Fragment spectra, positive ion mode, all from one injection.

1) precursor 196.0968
196.097,100 "C10H14NO3+ (precursor)"|168.102,32 "C9H14NO2+ loss of CO"|124.075,16 "C7H10NO+ loss of C3H4O2"|108.044,9 "C6H6NO+ loss of C4H8O2"|150.055,8 "C8H8NO2+ loss of C2H6O"|150.091,7 "C9H12NO+ loss of CH2O2"|89.060,6 "C4H9O2+ loss of C6H5NO"|122.060,5 "C7H8NO+ loss of C3H6O2"|
80.049,4 "C5H6N+ loss of C5H8O3"|110.060,4 "C6H8NO+ loss of C4H6O2"
Interpretation: Ion formula C10H14NO3+; adduct and structure open. Possibly formed in the source. It comes off at 86 s.

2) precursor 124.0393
124.039,100 "C6H6NO2+ (precursor)"|96.044,17 "C5H6NO+ loss of CO"|80.049,7 "C5H6N+ loss of CO2"|112.039,6|81.070,2|96.081,2|78.034,1 "C5H4N+ loss of CH2O2"|109.052,1|
68.049,1 "C4H6N+ loss of C2O2"|71.009,1
Interpretation: Ion formula C6H6NO2+; adduct and structure open. It comes off at 109 s.

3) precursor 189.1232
86.096,100 "C5H12N+ loss of C3H5NO3"|143.118,40 "C7H15N2O+ loss of CH2O2"|132.102,32 "C6H14NO2+ loss of C2H3NO"|156.089,15|75.055,11 "C2H7N2O+ loss of C6H10O2"|111.092,10 "C6H11N2+ loss of C2H6O3"|69.070,8 "C5H9+ loss of C3H8N2O3"|155.082,7 "C7H11N2O2+ loss of CH6O"|
70.065,7 "C4H8N+ loss of C4H9NO3"|72.081,5 "C4H10N+ loss of C4H7NO3"
Interpretation: C8H17N2O3+; most likely C8H16N2O3 as [M+H]+. No structure assigned. Class: Carboxylic acids and derivatives. It comes off at 109 s.
Ranked candidates for C8H16N2O3 [M+H]+: 0.15 Gly-Ile, CCC(C)C(NC(=O)CN)C(=O)O; 0.12 Gly-Leu, CC(C)CC(NC(=O)CN)C(=O)O; 0.73 not listed

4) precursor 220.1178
90.055,100 "C3H8NO2+ loss of C6H10O3"|220.118,40 "C9H18NO5+ (precursor)"|202.107,34 "C9H16NO4+ loss of H2O"|184.097,22 "C9H14NO3+ loss of 2 H2O"|124.076,17 "C7H10NO+ loss of C2H8O4"|72.044,15 "C3H6NO+ loss of C6H12O4"|116.034,14 "C4H6NO3+ from *C(=O)NCCC(=O)O"|98.024,13 "C4H4NO2+ loss of C5H14O3"|
85.065,12 "C5H9O+ loss of C4H9NO4"|70.029,8 "C3H4NO+ loss of C6H14O4"
Interpretation: Level 2: pantothenic acid | C9H17NO5 | [M+H]+ | CC(C)(CO)C(O)C(=O)NCCC(=O)O. It comes off at 108 s.

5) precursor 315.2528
203.128,100 "C10H19O4+ loss of C8H16"|139.112,69 "C9H15O+ loss of C9H20O3"|121.101,53 "C9H13+ loss of C9H22O4"|259.190,50 "C14H27O4+ from *OC(=O)CCCCCCCCC(=O)OCCCC"|93.070,36 "C7H9+"|69.070,34 "C5H9+"|81.070,34 "C6H9+"|97.101,21 "C7H13+"|
55.054,19 "C4H7+"|95.085,18 "C7H11+"
Interpretation: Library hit: Dibutyl sebacate; C18H34O4; [M+H]+; CCCCOC(=O)CCCCCCCCC(=O)OCCCC. It comes off at 116 s.

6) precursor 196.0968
196.096,100 "C10H14NO3+ (precursor)"|96.044,88 "C5H6NO+ loss of C5H8O2"|136.076,22 "C8H10NO+ loss of C2H4O2"|137.060,14 "C8H9O2+ loss of C2H5NO"|178.049,7|178.085,6 "C10H12NO2+ loss of H2O"|70.065,5 "C4H8N+ loss of C6H6O3"|108.044,5 "C6H6NO+ loss of C4H8O2"|
59.049,5 "C3H7O+ loss of C7H7NO2"|119.049,5 "C8H7O+ loss of C2H7NO2"
Interpretation: Ion formula C10H14NO3+; adduct and structure open. It comes off at 132 s.

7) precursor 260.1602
86.096,100 "C5H12N+ loss of C6H10N2O4"|84.044,84 "C4H6NO+ loss of C7H16N2O3"|242.150,82 "C11H20N3O3+ loss of H2O"|83.060,62 "C4H7N2+ loss of C7H15NO4"|197.128,50 "C10H17N2O2+ loss of CH5NO2"|243.134,42 "C11H19N2O4+ loss of NH3"|132.102,23 "C6H14NO2+ loss of C5H8N2O2"|214.107,18 "C10H16NO4+ loss of CH6N2"|
129.065,13 "C5H9N2O2+ loss of C6H13NO2"|101.071,11 "C4H9N2O+ loss of C7H13NO3"
Interpretation: C11H22N3O4+; most likely C11H21N3O4 as [M+H]+. No structure assigned. It comes off at 110 s.
Ranked candidates for C11H21N3O4 [M+H]+: 0.10 Gln-Ile, CCC(C)C(NC(=O)C(N)CCC(N)=O)C(=O)O; 0.06 Gln-Leu, CC(C)CC(NC(=O)C(N)CCC(N)=O)C(=O)O; 0.84 not listed

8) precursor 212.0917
184.097,100 "C9H14NO3+ loss of CO"|212.091,58 "C10H14NO4+ (precursor)"|70.065,38 "C4H8N+ loss of C6H6O4"|114.055,18 "C5H8NO2+ loss of C5H6O2"|116.070,10 "C5H10NO2+ loss of C5H4O2"|194.081,7 "C10H12NO3+ loss of H2O"|166.086,7 "C9H12NO2+ loss of CH2O2"|138.091,6 "C8H12NO+ loss of C2H2O3"|
148.076,4 "C9H10NO+ loss of CH2O2 + H2O"|152.070,4 "C8H10NO2+ loss of C2H4O2"
Interpretation: Ion formula C10H14NO4+; adduct and structure open. It comes off at 101 s.

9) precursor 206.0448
108.044,100 "C6H6NO+ loss of C4H2O3"|80.049,28|178.049,21 "C9H8NO3+ loss of CO"|160.039,13 "C9H6NO2+ loss of CH2O2"|206.045,9 "C10H8NO4+ (precursor)"|132.044,5 "C8H6NO+ loss of C2H2O3"|53.039,4 "C4H5+ loss of C6H3NO4"|99.008,3|
136.040,3|120.044,3
Interpretation: Ion formula C10H8NO4+; adduct and structure open. It comes off at 119 s.

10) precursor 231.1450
114.066,100 "C4H8N3O+ loss of C5H11NO2"|231.144,28 "C9H19N4O3+ (precursor)"|126.091,20 "C7H12NO+ loss of C2H7N3O2"|84.081,18 "C5H10N+ loss of C4H9N3O3"|128.107,14 "C7H14NO+ loss of C2H5N3O2"|125.023,12 "C6H5O3+ loss of C3H14N4"|100.076,10 "C5H10NO+ loss of C4H9N3O2"|97.028,9 "C5H5O2+ loss of C4H14N4O"|
72.081,9 "C4H10N+ loss of C5H9N3O3"|101.023,9 "C4H5O3+ loss of C5H14N4"
Interpretation: C9H19N4O3+; most likely C9H18N4O3 as [M+H]+. No structure assigned. Class: Carboxylic acids and derivatives. It comes off at 88 s.
Ranked candidates for C9H18N4O3 [M+H]+: 0.30 CC(C)C(NC(=O)CN(C)C(=N)N)C(=O)O; 0.07 CC(NC(=N)N)C(=O)NC(C(=O)O)C(C)C (in silico); 0.63 not listed

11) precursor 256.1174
256.116,100 "C12H18NO5+ (precursor)"|210.112,55 "C11H16NO3+ loss of CH2O2"|192.102,29 "C11H14NO2+ loss of CH2O2 + H2O"|126.055,27 "C6H8NO2+ loss of C6H10O3"|126.022,15|70.065,14 "C4H8N+ loss of C8H10O5"|84.081,13 "C5H10N+ loss of C7H8O5"|164.070,13 "C9H10NO2+ loss of C3H8O3"|
85.065,12 "C5H9O+ loss of C7H9NO4"|238.070,10
Interpretation: C12H18NO5+; most likely C12H17NO5 as [M+H]+. No structure assigned. Class: Carboxylic acids and derivatives. It comes off at 87 s.

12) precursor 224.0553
93.070,100 "C7H9+ loss of C3HNO5"|165.055,51 "C9H9O3+ loss of CHNO2"|121.065,34 "C8H9O+ loss of C2HNO4"|79.054,33 "C6H7+ loss of C4H3NO5"|108.044,25 "C6H6NO+ loss of C4H4O4"|58.065,20|95.049,14 "C6H7O+ loss of C4H3NO4"|60.081,12|
119.049,10 "C8H7O+ loss of C2H3NO4"|80.049,7 "C5H6N+ loss of C5H4O5"
Interpretation: Tentative composition C10H10NO5+. Another ion of the same compound would help confirm this. It comes off at 124 s.

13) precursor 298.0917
298.093,100 "C13H16NO7+ (precursor)"|192.029,89 "C9H6NO4+ loss of C4H10O3"|192.101,74 "C11H14NO2+ loss of C2H2O5"|262.070,38 "C13H12NO5+ loss of 2 H2O"|193.105,37|126.055,32 "C6H8NO2+ loss of C7H8O5"|137.060,31 "C8H9O2+ loss of C5H7NO5"|232.060,26 "C12H10NO4+ loss of CH6O3"|
210.112,21 "C11H16NO3+ loss of C2O4"|218.045,21 "C11H8NO4+ loss of C2H8O3"
Interpretation: Tentative composition C13H16NO7+. It comes off at 120 s.

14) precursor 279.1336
136.076,100 "C8H10NO+ loss of C6H9NO3"|116.070,77 "C5H10NO2+ loss of C9H9NO2"|70.065,43 "C4H8N+"|149.023,29|279.133,27 "C14H19N2O4+ (precursor)"|119.049,13 "C8H7O+ loss of C6H12N2O3"|262.106,6 "C14H16NO4+ loss of NH3"|91.064,6|
204.044,6|81.070,4
Interpretation: [M+H]+ of C14H18N2O4. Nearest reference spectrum tyrosyl-proline, NC(Cc1ccc(O)cc1)C(=O)N1CCCC1C(=O)O; the fit is partial, so an isomer is as likely. Belongs to Organic acids and derivatives > Carboxylic acids and derivatives. It comes off at 136 s.

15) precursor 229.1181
212.091,100 "C10H14NO4+ loss of NH3"|184.097,75 "C9H14NO3+ loss of CH3NO"|70.065,36 "C4H8N+ loss of C6H9NO4"|116.070,22 "C5H10NO2+ loss of C5H7NO2"|86.060,20 "C4H8NO+ loss of C6H9NO3"|114.055,19 "C5H8NO2+ loss of C5H9NO2"|183.077,18 "C8H11N2O3+ loss of C2H6O"|229.118,13 "C10H17N2O4+ (precursor)"|
211.107,6 "C10H15N2O3+ loss of H2O"|72.081,6 "C4H10N+ loss of C6H7NO4"
Interpretation: C10H17N2O4+; most likely C10H16N2O4 as [M+H]+. No structure assigned. It comes off at 95 s.
Ranked candidates for C10H16N2O4 [M+H]+: 0.21 NC(=O)CCCC(=O)N1CCCC1C(=O)O (in silico); 0.79 not listed

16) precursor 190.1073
144.102,100 "C7H14NO2+ loss of CH2O2"|85.065,57 "C5H9O+ loss of C3H7NO3"|102.091,44 "C5H12NO+ loss of C3H4O3"|84.081,34 "C5H10N+ loss of C3H6O4"|172.097,24 "C8H14NO3+ loss of H2O"|154.086,23 "C8H12NO2+ loss of 2 H2O"|100.076,21 "C5H10NO+ loss of C3H6O3"|130.050,16 "C5H8NO3+ loss of C3H8O"|
148.097,15 "C6H14NO3+ loss of C2H2O"|84.044,12 "C4H6NO+ loss of C4H10O3"
Interpretation: Ion formula C8H16NO4+; adduct and structure open. It comes off at 82 s.

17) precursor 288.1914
72.081,100 "C4H10N+"|171.149,25 "C9H19N2O+ loss of C4H7NO3"|199.144,16 "C10H19N2O2+ loss of C3H7NO2"|55.054,8 "C4H7+"|189.123,6 "C8H17N2O3+ loss of C5H9NO"|86.096,4|84.081,3|148.935,3|
185.165,3|270.096,2
Interpretation: C13H26N3O4+; most likely C13H25N3O4 as [M+H]+. No structure assigned. It comes off at 110 s.
Ranked candidates for C13H25N3O4 [M+H]+: 0.27 Val-Val-Ala, CC(NC(=O)C(NC(=O)C(N)C(C)C)C(C)C)C(=O)O; 0.07 Val-Ala-Val, CC(NC(=O)C(N)C(C)C)C(=O)NC(C(=O)O)C(C)C; 0.66 not listed

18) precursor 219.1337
86.096,100 "C5H12N+ loss of C4H7NO4"|60.045,95 "C2H6NO+ loss of C7H13NO3"|132.102,54 "C6H14NO2+ loss of C3H5NO2"|173.128,50 "C8H17N2O2+ loss of CH2O2"|219.134,20 "C9H19N2O4+ (precursor)"|159.969,17|74.060,16 "C3H8NO+ loss of C6H11NO3"|113.964,15|
70.065,9 "C4H8N+ loss of C5H11NO4"|76.021,8
Interpretation: C9H18N2O4, [M+H]+: Serylleucine or an isomer (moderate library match). CC(C)CC(NC(=O)C(N)CO)C(=O)O The isomer Ser-Ile (CCC(C)C(NC(=O)C(N)CO)C(=O)O) fits about as well. Belongs to Carboxylic acids and derivatives. It comes off at 105 s.

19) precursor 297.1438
297.144,100 "C14H21N2O5+ (precursor)"|192.102,52 "C11H14NO2+ loss of C3H7NO3"|84.081,22 "C5H10N+"|126.055,22 "C6H8NO2+ loss of C8H13NO3"|210.112,13 "C11H16NO3+ loss of C3H5NO2"|194.117,10 "C11H16NO2+ loss of C3H5NO3"|255.133,8 "C12H19N2O4+ loss of C2H2O"|86.096,7 "C5H12N+"|
164.070,7 "C9H10NO2+ loss of C5H11NO3"|130.086,4 "C6H12NO2+ loss of C8H9NO3"
Interpretation: C14H21N2O5+; most likely C14H20N2O5 as [M+H]+. No structure assigned. It comes off at 87 s.
Ranked candidates for C14H20N2O5 [M+H]+: 0.07 CC(=O)NC(CCCCn1cc(O)c(=O)cc1C)C(=O)O (in silico); 0.05 CC(=O)NC(CCCCn1ccc(=O)c(O)c1C)C(=O)O (in silico); 0.04 CC(=O)NC(CCCCNCC(=O)c1ccco1)C(=O)O (in silico); 0.84 not listed

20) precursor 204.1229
100.039,100 "C4H6NO2+ loss of C5H12O2"|86.096,62 "C5H12N+ loss of C4H6O4"|186.112,61 "C9H16NO3+ loss of H2O"|69.070,54 "C5H9+ loss of C4H9NO4"|138.054,25 "C7H8NO2+ loss of C2H10O2"|132.102,21 "C6H14NO2+ loss of C3H4O2"|84.044,20 "C4H6NO+ loss of C5H12O3"|204.122,19 "C9H18NO4+ (precursor)"|
126.054,16 "C6H8NO2+ loss of C3H10O2"|101.023,16 "C4H5O3+ loss of C5H13NO"
Interpretation: Ion formula C9H18NO4+; adduct and structure open. Class: Fatty Acyls. It comes off at 141 s.

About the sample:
Organism or sample type: Mus musculus
Instrument: Q Exactive
Preparation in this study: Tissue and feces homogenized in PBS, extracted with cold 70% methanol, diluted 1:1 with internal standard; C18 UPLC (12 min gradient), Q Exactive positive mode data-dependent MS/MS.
Extract: 70% methanol
Material: feces
Genotype: heterozygous Baat knockout
Project: BAAT knockout mouse metabolome
